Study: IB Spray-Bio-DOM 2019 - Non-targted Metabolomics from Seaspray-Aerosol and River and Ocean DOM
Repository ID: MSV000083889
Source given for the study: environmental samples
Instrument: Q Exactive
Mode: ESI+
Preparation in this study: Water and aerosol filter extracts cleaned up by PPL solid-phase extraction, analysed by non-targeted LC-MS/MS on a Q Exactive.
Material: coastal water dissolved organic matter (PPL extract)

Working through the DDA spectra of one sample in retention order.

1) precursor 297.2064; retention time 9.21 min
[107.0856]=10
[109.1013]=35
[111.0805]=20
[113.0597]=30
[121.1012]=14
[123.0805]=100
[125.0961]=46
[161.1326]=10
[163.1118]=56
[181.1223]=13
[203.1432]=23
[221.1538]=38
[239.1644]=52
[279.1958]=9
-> Tentative composition C17H29O4+. (p = 0.79).
Annotated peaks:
- 107.0856 C8H11+
- 109.1013 C8H13+
- 111.0805 C7H11O+
- 113.0597 C6H9O2+
- 121.1012 C9H13+
- 123.0805 C8H11O+
- 125.0961 C8H13O+
- 161.1326 C12H17+
- 163.1118 C11H15O+
- 181.1223 C11H17O2+
- 203.1432 C14H19O+ (C3H10O3 lost)
- 221.1538 C14H21O2+ (C3H8O2 lost)
- 239.1644 C14H23O3+ (C3H6O lost)
- 279.1958 C17H27O3+ (H2O lost)

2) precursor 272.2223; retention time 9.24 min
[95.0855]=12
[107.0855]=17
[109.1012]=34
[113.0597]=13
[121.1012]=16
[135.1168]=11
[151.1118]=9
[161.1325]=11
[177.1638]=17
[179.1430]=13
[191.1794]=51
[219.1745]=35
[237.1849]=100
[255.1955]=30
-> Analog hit: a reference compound | CC(=CC1CCC(C)C2CCC3(C)OC123)C(=O)O | [M+NH4]+ | delta +4.0313 | +H4. 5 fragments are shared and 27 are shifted. Ion C15H30NO3+, neutral C15H26O3. Treat the relationship as a lead only.
Annotated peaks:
- 95.0855 C7H11+
- 107.0855 C8H11+
- 109.1012 C8H13+
- 121.1012 C9H13+
- 135.1168 C10H15+
- 161.1325 C12H17+
- 177.1638 C13H21+ (C2H9NO3 lost)
- 179.1430 C12H19O+ (C3H11NO2 lost)
- 191.1794 C14H23+ (CH7NO3 lost)
- 219.1745 C15H23O+ (2 H2O + NH3 lost)
- 237.1849 C15H25O2+ (H2O + NH3 lost)

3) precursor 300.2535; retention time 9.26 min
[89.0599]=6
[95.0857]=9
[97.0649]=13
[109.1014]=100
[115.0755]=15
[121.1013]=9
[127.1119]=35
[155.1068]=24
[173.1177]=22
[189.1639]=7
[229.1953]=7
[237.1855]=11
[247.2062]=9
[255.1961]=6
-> C17H34NO3+; most likely C17H30O3 as [M+NH4]+. No structure assigned. (p = 0.98).
Annotated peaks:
- 95.0857 C7H11+
- 97.0649 C6H9O+
- 109.1014 C8H13+
- 115.0755 C6H11O2+
- 121.1013 C9H13+
- 127.1119 C8H15O+
- 155.1068 C9H15O2+
- 173.1177 C9H17O3+
- 189.1639 C14H21+
- 229.1953 C17H25+ (H9NO3 lost)
- 237.1855 C15H25O2+ (C2H9NO lost)
- 247.2062 C17H27O+ (2 H2O + NH3 lost)
- 255.1961 C15H27O3+ (C2H7N lost)

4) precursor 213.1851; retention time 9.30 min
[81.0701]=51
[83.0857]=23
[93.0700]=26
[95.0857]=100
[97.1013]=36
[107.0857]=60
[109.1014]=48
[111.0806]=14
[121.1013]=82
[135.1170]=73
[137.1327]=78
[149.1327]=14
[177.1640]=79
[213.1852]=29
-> C13H25O2+; most likely C13H24O2 as [M+H]+. No structure assigned. (p = 0.90).
Annotated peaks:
- 81.0701 C6H9+
- 83.0857 C6H11+
- 93.0700 C7H9+
- 95.0857 C7H11+
- 97.1013 C7H13+
- 107.0857 C8H11+
- 109.1014 C8H13+
- 111.0806 C7H11O+
- 135.1170 C10H15+ (C3H10O2 lost)
- 137.1327 C10H17+ (C3H8O2 lost)
- 149.1327 C11H17+ (C2H8O2 lost)
- 177.1640 C13H21+ (2 H2O lost)
- 213.1852 C13H25O2+ precursor

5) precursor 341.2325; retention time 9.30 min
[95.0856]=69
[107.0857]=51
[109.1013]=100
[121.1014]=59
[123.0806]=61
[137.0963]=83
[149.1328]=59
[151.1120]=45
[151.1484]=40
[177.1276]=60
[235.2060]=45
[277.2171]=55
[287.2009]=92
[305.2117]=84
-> The ion is C19H33O5+. (p = 0.99).
Annotated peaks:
- 95.0856 C7H11+
- 107.0857 C8H11+
- 109.1013 C8H13+
- 121.1014 C9H13+
- 123.0806 C8H11O+
- 137.0963 C9H13O+
- 149.1328 C11H17+
- 151.1120 C10H15O+
- 151.1484 C11H19+
- 177.1276 C12H17O+
- 235.2060 C16H27O+
- 277.2171 C18H29O2+ (CH2O2 + H2O lost)
- 287.2009 C19H27O2+ (3 H2O lost)
- 305.2117 C19H29O3+ (2 H2O lost)

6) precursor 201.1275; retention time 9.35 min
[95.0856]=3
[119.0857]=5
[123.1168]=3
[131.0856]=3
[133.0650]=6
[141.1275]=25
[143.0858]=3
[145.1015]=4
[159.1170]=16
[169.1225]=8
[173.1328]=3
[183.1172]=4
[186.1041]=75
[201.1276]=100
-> The ion is C14H17O+. (p = 0.97).
Annotated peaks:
- 95.0856 C7H11+
- 119.0857 C9H11+ (C5H6O lost)
- 131.0856 C10H11+ (C4H6O lost)
- 133.0650 C9H9O+ (C5H8 lost)
- 143.0858 C11H11+ (C3H6O lost)
- 145.1015 C11H13+ (C3H4O lost)
- 159.1170 C12H15+ (C2H2O lost)
- 173.1328 C13H17+ (CO lost)
- 183.1172 C14H15+ (H2O lost)
- 186.1041 C13H14O+•
- 201.1276 C14H17O+ precursor

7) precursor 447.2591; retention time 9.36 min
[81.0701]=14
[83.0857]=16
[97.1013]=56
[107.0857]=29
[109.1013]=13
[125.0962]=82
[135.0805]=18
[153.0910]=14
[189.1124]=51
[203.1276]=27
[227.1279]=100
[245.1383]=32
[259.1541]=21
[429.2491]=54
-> C22H39O9+; most likely C22H38O9 as [M+H]+. No structure assigned. (p = 0.99).
Annotated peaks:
- 81.0701 C6H9+
- 83.0857 C6H11+
- 97.1013 C7H13+
- 107.0857 C8H11+
- 109.1013 C8H13+
- 125.0962 C8H13O+
- 135.0805 C9H11O+
- 153.0910 C9H13O2+
- 189.1124 C9H17O4+
- 203.1276 C10H19O4+
- 227.1279 C12H19O4+
- 245.1383 C12H21O5+
- 259.1541 C13H23O5+
- 429.2491 C22H37O8+ (H2O lost)

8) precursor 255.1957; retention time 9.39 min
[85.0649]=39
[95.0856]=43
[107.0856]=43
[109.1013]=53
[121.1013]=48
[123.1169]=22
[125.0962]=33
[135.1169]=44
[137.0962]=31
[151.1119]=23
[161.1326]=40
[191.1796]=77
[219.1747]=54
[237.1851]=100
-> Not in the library, but it fragments like FA 18:2;O offset by -42.0470 = -C3H6. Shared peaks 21, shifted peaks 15. That gives C15H26O3 ([M+H]+). The formula is firmer than the structure.
Annotated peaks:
- 85.0649 C5H9O+
- 95.0856 C7H11+
- 107.0856 C8H11+
- 109.1013 C8H13+
- 121.1013 C9H13+
- 123.1169 C9H15+
- 125.0962 C8H13O+
- 135.1169 C10H15+
- 137.0962 C9H13O+
- 151.1119 C10H15O+
- 161.1326 C12H17+ (C3H10O3 lost)
- 191.1796 C14H23+ (CH2O2 + H2O lost)
- 219.1747 C15H23O+ (2 H2O lost)
- 237.1851 C15H25O2+ (H2O lost)

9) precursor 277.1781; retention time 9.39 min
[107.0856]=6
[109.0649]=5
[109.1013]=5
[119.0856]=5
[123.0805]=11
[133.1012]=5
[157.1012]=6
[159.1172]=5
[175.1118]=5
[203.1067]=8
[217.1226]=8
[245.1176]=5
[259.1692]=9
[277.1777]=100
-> C15H26NaO3+; most likely C15H26O3 as [M+Na]+. No structure assigned. (p = 0.90).
Annotated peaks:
- 107.0856 C8H11+
- 109.0649 C7H9O+
- 109.1013 C8H13+
- 119.0856 C9H11+
- 123.0805 C8H11O+
- 133.1012 C10H13+
- 157.1012 C12H13+
- 159.1172 C12H15+
- 175.1118 C12H15O+
- 277.1777 C15H26NaO3+ precursor

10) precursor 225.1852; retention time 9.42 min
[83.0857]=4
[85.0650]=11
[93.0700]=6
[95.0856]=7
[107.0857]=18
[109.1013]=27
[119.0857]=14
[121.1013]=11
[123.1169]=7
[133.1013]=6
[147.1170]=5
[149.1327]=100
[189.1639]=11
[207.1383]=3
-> C14H25O2+; most likely C14H24O2 as [M+H]+. No structure assigned. (p = 0.74).
Annotated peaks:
- 83.0857 C6H11+
- 85.0650 C5H9O+
- 93.0700 C7H9+
- 95.0856 C7H11+
- 107.0857 C8H11+
- 109.1013 C8H13+
- 119.0857 C9H11+
- 121.1013 C9H13+
- 123.1169 C9H15+
- 147.1170 C11H15+ (C3H10O2 lost)
- 149.1327 C11H17+ (C3H8O2 lost)
- 189.1639 C14H21+ (2 H2O lost)

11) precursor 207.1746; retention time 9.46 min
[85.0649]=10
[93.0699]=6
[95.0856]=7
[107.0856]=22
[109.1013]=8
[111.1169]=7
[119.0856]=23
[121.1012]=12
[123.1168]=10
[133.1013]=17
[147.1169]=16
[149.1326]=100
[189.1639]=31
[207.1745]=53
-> The ion is C14H23O+. (p = 1.00).
Annotated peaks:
- 85.0649 C5H9O+
- 93.0699 C7H9+
- 95.0856 C7H11+
- 107.0856 C8H11+
- 109.1013 C8H13+ (C6H10O lost)
- 111.1169 C8H15+ (C6H8O lost)
- 119.0856 C9H11+ (C5H12O lost)
- 121.1012 C9H13+ (C5H10O lost)
- 123.1168 C9H15+ (C5H8O lost)
- 133.1013 C10H13+ (C4H10O lost)
- 147.1169 C11H15+ (C3H8O lost)
- 149.1326 C11H17+ (C3H6O lost)
- 189.1639 C14H21+ (H2O lost)
- 207.1745 C14H23O+ precursor
Structure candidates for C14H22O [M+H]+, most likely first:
- alpha-Irone, CC(=O)C=CC1C(C)=CCC(C)C1(C)C, p=0.10
- something else, p=0.90

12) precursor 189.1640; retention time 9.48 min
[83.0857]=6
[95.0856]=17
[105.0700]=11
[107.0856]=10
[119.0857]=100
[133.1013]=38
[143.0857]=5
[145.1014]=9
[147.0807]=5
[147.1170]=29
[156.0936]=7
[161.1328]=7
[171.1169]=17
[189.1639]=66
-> The ion is C14H21+. (p = 1.00).
Annotated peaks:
- 83.0857 C6H11+
- 95.0856 C7H11+ (C7H10 lost)
- 105.0700 C8H9+ (C6H12 lost)
- 107.0856 C8H11+ (C6H10 lost)
- 119.0857 C9H11+ (C5H10 lost)
- 133.1013 C10H13+ (C4H8 lost)
- 145.1014 C11H13+ (C3H8 lost)
- 147.1170 C11H15+ (C3H6 lost)
- 161.1328 C12H17+ (C2H4 lost)
- 189.1639 C14H21+ precursor

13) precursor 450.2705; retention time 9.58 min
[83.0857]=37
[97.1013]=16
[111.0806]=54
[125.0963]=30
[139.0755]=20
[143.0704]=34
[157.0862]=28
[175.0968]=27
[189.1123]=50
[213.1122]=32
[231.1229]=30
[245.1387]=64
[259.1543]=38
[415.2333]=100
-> C21H40NO9+; most likely C21H36O9 as [M+NH4]+. No structure assigned. Likely class: Glycerolipids. (p = 1.00).
Annotated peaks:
- 83.0857 C6H11+
- 97.1013 C7H13+
- 111.0806 C7H11O+
- 125.0963 C8H13O+
- 139.0755 C8H11O2+
- 143.0704 C7H11O3+
- 157.0862 C8H13O3+
- 175.0968 C8H15O4+
- 189.1123 C9H17O4+
- 213.1122 C11H17O4+
- 231.1229 C11H19O5+
- 245.1387 C12H21O5+
- 259.1543 C13H23O5+
- 415.2333 C21H35O8+ (H2O + NH3 lost)

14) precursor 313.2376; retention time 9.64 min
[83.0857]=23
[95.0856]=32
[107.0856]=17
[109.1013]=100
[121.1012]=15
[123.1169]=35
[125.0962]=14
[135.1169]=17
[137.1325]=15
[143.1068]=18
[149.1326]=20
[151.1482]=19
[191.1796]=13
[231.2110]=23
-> Level 3: related to the [M+H]+ ion of Nephrosteranic acid, CCCCCCCCCCCC1OC(=O)C(C)C1C(=O)O, with +CH2 (+14.0157 Da). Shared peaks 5, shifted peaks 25. That gives C18H32O4 ([M+H]+). The link is tentative.
Annotated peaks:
- 83.0857 C6H11+
- 95.0856 C7H11+
- 107.0856 C8H11+
- 109.1013 C8H13+
- 121.1012 C9H13+
- 123.1169 C9H15+
- 125.0962 C8H13O+
- 135.1169 C10H15+
- 137.1325 C10H17+
- 149.1326 C11H17+
- 151.1482 C11H19+
- 191.1796 C14H23+
- 231.2110 C17H27+ (CH6O4 lost)

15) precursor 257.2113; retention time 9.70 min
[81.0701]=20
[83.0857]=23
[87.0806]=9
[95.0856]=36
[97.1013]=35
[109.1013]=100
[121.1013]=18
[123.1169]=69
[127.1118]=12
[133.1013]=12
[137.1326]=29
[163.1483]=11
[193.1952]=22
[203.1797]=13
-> C15H29O3+; most likely C15H28O3 as [M+H]+. No structure assigned. (p = 0.92).
Annotated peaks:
- 81.0701 C6H9+
- 83.0857 C6H11+
- 87.0806 C5H11O+
- 95.0856 C7H11+
- 97.1013 C7H13+
- 109.1013 C8H13+
- 121.1013 C9H13+
- 123.1169 C9H15+
- 127.1118 C8H15O+
- 133.1013 C10H13+
- 137.1326 C10H17+
- 163.1483 C12H19+ (C3H10O3 lost)
- 193.1952 C14H25+ (CH2O2 + H2O lost)
- 203.1797 C15H23+ (3 H2O lost)

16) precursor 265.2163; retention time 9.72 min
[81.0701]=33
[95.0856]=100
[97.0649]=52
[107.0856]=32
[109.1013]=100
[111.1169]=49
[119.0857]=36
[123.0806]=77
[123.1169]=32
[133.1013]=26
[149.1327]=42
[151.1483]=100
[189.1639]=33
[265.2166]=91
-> The ion is C17H29O2+. (p = 1.00).
Annotated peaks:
- 81.0701 C6H9+
- 95.0856 C7H11+
- 97.0649 C6H9O+
- 107.0856 C8H11+
- 109.1013 C8H13+
- 111.1169 C8H15+
- 119.0857 C9H11+
- 123.0806 C8H11O+
- 123.1169 C9H15+
- 133.1013 C10H13+
- 149.1327 C11H17+
- 151.1483 C11H19+
- 189.1639 C14H21+ (C3H8O2 lost)
- 265.2166 C17H29O2+ precursor

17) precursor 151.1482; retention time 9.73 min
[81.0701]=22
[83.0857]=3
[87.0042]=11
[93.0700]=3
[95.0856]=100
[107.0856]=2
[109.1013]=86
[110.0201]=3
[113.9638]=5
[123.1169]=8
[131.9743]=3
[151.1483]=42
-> The ion is C11H19+. (p = 1.00) Possibly an in-source product of 16.
Annotated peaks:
- 81.0701 C6H9+ (C5H10 lost)
- 95.0856 C7H11+ (C4H8 lost)
- 109.1013 C8H13+ (C3H6 lost)
- 123.1169 C9H15+ (C2H4 lost)
- 151.1483 C11H19+ precursor

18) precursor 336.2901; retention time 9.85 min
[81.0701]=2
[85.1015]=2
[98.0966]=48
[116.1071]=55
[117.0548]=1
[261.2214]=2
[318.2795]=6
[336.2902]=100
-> C21H38NO2+; most likely C21H37NO2 as [M+H]+. No structure assigned. (p = 0.98).
Annotated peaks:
- 98.0966 C6H12N+
- 116.1071 C6H14NO+
- 318.2795 C21H36NO+ (H2O lost)
- 336.2902 C21H38NO2+ precursor

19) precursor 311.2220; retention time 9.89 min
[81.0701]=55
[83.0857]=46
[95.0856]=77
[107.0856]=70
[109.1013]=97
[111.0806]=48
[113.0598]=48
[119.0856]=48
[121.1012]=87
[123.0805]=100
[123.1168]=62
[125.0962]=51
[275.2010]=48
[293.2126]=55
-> The ion is C18H31O4+. (p = 1.00).
Annotated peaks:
- 81.0701 C6H9+
- 83.0857 C6H11+
- 95.0856 C7H11+
- 107.0856 C8H11+
- 109.1013 C8H13+
- 111.0806 C7H11O+
- 113.0598 C6H9O2+
- 119.0856 C9H11+
- 121.1012 C9H13+
- 123.0805 C8H11O+
- 123.1168 C9H15+
- 125.0962 C8H13O+
- 275.2010 C18H27O2+ (2 H2O lost)

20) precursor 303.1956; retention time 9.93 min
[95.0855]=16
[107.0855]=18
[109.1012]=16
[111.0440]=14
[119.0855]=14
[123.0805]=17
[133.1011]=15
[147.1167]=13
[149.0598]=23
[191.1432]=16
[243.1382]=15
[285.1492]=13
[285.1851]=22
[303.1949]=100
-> The ion is C19H27O3+. (p = 0.99).
Annotated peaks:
- 95.0855 C7H11+
- 107.0855 C8H11+
- 109.1012 C8H13+
- 111.0440 C6H7O2+
- 119.0855 C9H11+
- 123.0805 C8H11O+
- 133.1011 C10H13+
- 147.1167 C11H15+
- 149.0598 C9H9O2+
- 191.1432 C13H19O+
- 243.1382 C16H19O2+ (C3H8O lost)
- 285.1851 C19H25O2+ (H2O lost)
- 303.1949 C19H27O3+ precursor
